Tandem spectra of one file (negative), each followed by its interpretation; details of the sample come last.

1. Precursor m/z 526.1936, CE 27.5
59.0137 23
82.0298 116 C4H4NO-
85.0295 34 C4H5O2-
97.0291 23
100.0404 216 C4H6NO2-
115.0403 146 C5H7O3-
119.0501 166 C8H7O-
128.0354 192 C5H6NO3-
129.0194 88 C5H5O4-
220.0982 625 C12H14NO3-
248.0932 277 C13H14NO4-
266.1034 616 C13H16NO5-
428.1556 153 C19H26NO10- (loss of C5H6O2)
526.1935 999 C24H32NO12- (precursor)
Call: The ion is best explained as C24H32NO12-.

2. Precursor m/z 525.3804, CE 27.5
97.0659 100 C6H9O-
125.0971 999 C8H13O-
187.0978 430 C9H15O4-
243.1237 80 C12H19O5-
261.1349 151 C12H21O6-
281.2489 728 C18H33O2-
525.3804 748 C30H53O7- (precursor)
Call: Composition C30H53O7-; not identified further. Likely class: Glycerolipids.

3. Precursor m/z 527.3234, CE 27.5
59.0139 999 C2H3O2-
71.0138 46 C3H3O2-
101.0245 60 C4H5O3-
467.3015 201 C26H43O7- (loss of C2H4O2)
527.3287 188 C28H47O9- (precursor)
Call: Level 3: related to the [M+HCOO]- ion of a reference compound, CC1(O)CC23CCC4C(C)(C)C(OC5OC(CO)C(O)C(O)C5O)CCC4(C)C2CCC1C3, with +CH2 (+14.0157 Da). Ion C28H47O9-, neutral C27H46O7. Most simply one more CH2 (methylated form or homolog), position undetermined.

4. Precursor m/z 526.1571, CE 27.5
72.9931 817 C2HO3-
87.0086 40 C3H3O3-
111.0089 169 C5H3O3-
123.0449 206 C7H7O2-
135.0455 301 C8H7O2-
166.0512 215 C8H8NO3-
179.0350 737 C9H7O4-
184.0621 36
191.0200 133 C6H7O7-
197.0458 999 C9H9O5-
359.0993 176 C15H19O10-
526.1578 923 C23H28NO13- (precursor)
Call: Formula C23H29NO13 ([M-H]-), rings plus double bonds: 10. No structure assigned.

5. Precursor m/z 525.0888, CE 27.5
85.0294 175 C4H5O2-
87.0087 237 C3H3O3-
111.0088 999 C5H3O3-
129.0195 66 C5H5O4-
191.0200 927 C6H7O7-
Call: Best ion formula, uncertain: C22H21O15-.

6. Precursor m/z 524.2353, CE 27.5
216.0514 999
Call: Unassigned.

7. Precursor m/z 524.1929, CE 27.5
123.0455 53 C7H7O2-
134.0375 142 C8H6O2-•
135.0451 154 C8H7O2-
136.0163 43
147.0452 44 C9H7O2-
148.0529 141 C9H8O2-•
149.0610 58 C9H9O2-
150.0325 257 C8H6O3-•
151.0399 241 C8H7O3-
152.0720 58 C8H10NO2-
165.0557 288 C9H9O3-
175.0398 73 C10H7O3-
178.0507 225 C9H8NO3-
180.0671 50 C9H10NO3-
191.0720 42 C11H11O3-
283.0976 159 C17H15O4-
328.1195 283 C18H18NO5-
342.1349 137 C19H20NO5-
476.1727 149 C27H26NO7- (loss of CH4O2)
488.1666 65
506.1827 678 C28H28NO8- (loss of H2O)
524.1929 999 C28H30NO9- (precursor)
Call: Best ion formula, uncertain: C28H30NO9-.

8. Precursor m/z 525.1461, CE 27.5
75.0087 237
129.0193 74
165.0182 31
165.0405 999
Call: Unknown.

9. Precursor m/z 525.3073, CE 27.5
75.0084 36
147.0299 46 C5H7O5-
279.2332 999 C18H31O2-
525.3069 384 C28H45O9- (precursor)
Call: Best ion formula, uncertain: C28H45O9-.
Structure candidates for C28H46O9 [M-H]-, most likely first: 42% Butyrolactol A, CC(CC=CC=CCCC=CC=CCCC(C)(C)C)C(O)C(O)C(O)C(O)C(O)C1OC(=O)C(O)C1O | 58% something else

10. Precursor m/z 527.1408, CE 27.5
72.9931 152 C2HO3-
123.0451 259 C7H7O2-
135.0454 45 C8H7O2-
165.0192 81 C8H5O4-
167.0349 999 C8H7O4-
179.0350 157 C9H7O4-
183.0297 42 C8H7O5-
197.0456 397 C9H9O5-
359.0989 503 C15H19O10-
Call: Composition C23H27O14-; not identified further.

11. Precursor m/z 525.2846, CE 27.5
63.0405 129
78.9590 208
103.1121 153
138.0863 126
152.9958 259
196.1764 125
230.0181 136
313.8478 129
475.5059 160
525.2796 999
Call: No confident match or formula.

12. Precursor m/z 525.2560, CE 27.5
59.0138 81 C2H3O2-
71.0137 134 C3H3O2-
73.0294 105 C3H5O2-
85.0295 136 C4H5O2-
89.0245 73 C3H5O3-
97.0294 229 C5H5O2-
99.0086 43 C4H3O3-
101.0244 247 C4H5O3-
113.0244 103 C5H5O3-
115.0400 978 C5H7O3-
161.0455 102 C6H9O5-
277.1660 171 C13H25O6-
409.2084 999 C18H33O10-
Call: Best ion formula, uncertain: C23H41O13-.

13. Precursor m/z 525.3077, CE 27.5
59.0138 999 C2H3O2-
71.0138 72 C3H3O2-
101.0243 75 C4H5O3-
113.0240 53 C5H5O3-
483.2953 62 C26H43O8- (loss of C2H2O)
Call: C28H45O9-; most likely C28H46O9 as [M-H]-. No structure assigned.

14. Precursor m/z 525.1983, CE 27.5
59.0138 72 C2H3O2-
71.0138 89 C3H3O2-
85.0295 460 C4H5O2-
99.0086 52 C4H3O3-
101.0243 81 C4H5O3-
119.0502 855 C8H7O-
163.0401 999 C9H7O3-
217.0872 573 C13H13O3-
261.0768 288 C14H13O5-
263.1142 66 C11H19O7-
Call: C25H33O12-; most likely C25H34O12 as [M-H]-. No structure assigned.

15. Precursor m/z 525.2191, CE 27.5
59.0138 427 C2H3O2-
71.0138 195 C3H3O2-
73.0294 223 C3H5O2-
85.0295 61 C4H5O2-
87.0085 49 C3H3O3-
89.0244 309 C3H5O3-
99.0087 458 C4H3O3-
101.0244 242 C4H5O3-
103.0401 79 C4H7O3-
113.0244 82 C5H5O3-
115.0401 84 C5H7O3-
119.0350 80 C4H7O4-
125.0242 37 C6H5O3-
131.0349 127 C5H7O4-
143.0351 135 C6H7O4-
149.0455 60 C5H9O5-
163.0612 101 C6H11O5-
191.0564 79 C7H11O6-
205.0719 97 C8H13O6-
307.1042 53 C12H19O9-
393.1762 45 C17H29O10-
525.2193 999 C22H37O14- (precursor)
Call: Composition C22H37O14-; not identified further.

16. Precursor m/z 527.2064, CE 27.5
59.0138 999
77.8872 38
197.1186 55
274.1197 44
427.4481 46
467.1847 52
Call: Unassigned.

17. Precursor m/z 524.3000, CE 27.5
78.9590 359 O3P-
96.9696 31
152.9958 999 C3H6O5P-
196.8951 86
197.8952 48
255.2332 68
437.2679 239 C21H42O7P- (loss of C3H5NO2)
524.3005 367 C24H47NO9P- (precursor)
Call: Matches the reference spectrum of LPS 18:0: C24H48NO9P, ion [M-H]-. The spectrum gives chain length, not branching or attachment site. (lysophosphatidylserine). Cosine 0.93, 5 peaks.

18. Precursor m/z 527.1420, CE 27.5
72.9930 181 C2HO3-
101.0244 33
123.0452 315 C7H7O2-
135.0452 54 C8H7O2-
165.0192 75 C8H5O4-
167.0349 999 C8H7O4-
179.0351 157 C9H7O4-
183.0302 39
197.0456 407 C9H9O5-
263.1147 43 C11H19O7-
359.0987 418 C15H19O10-
Call: Composition C23H27O14-; not identified further.

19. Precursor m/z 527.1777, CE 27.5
59.0138 999 C2H3O2-
71.0139 36
133.0657 176 C9H9O-
135.0453 31
139.0766 319 C8H11O2-
161.0239 31
163.0402 82 C9H7O3-
181.0872 82 C10H13O3-
205.1237 75 C13H17O2-
211.0981 121 C11H15O4-
217.1236 67 C14H17O2-
261.1132 139 C15H17O4-
303.1240 78 C17H19O5-
321.1347 629 C17H21O6-
363.1453 105 C19H23O7-
441.1407 36
527.1758 84 C24H31O13- (precursor)
Call: Best ion formula, uncertain: C24H31O13-.

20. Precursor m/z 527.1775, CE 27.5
72.9930 462 C2HO3-
123.0452 245 C7H7O2-
135.0452 276 C8H7O2-
179.0350 480 C9H7O4-
197.0457 999 C9H9O5-
Call: Best ion formula, uncertain: C24H31O13-.
Structure candidates for C24H32O13 [M-H]-, most likely first: 26% 6-O-Syringoylajugol, COc1cc(C(=O)OC2CC(C)(O)C3C(OC4OC(CO)C(O)C(O)C4O)OC=CC23)cc(OC)c1O | 74% something else

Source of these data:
Source given for the study: Coptis chinensis
Instrument: Q Exactive
Data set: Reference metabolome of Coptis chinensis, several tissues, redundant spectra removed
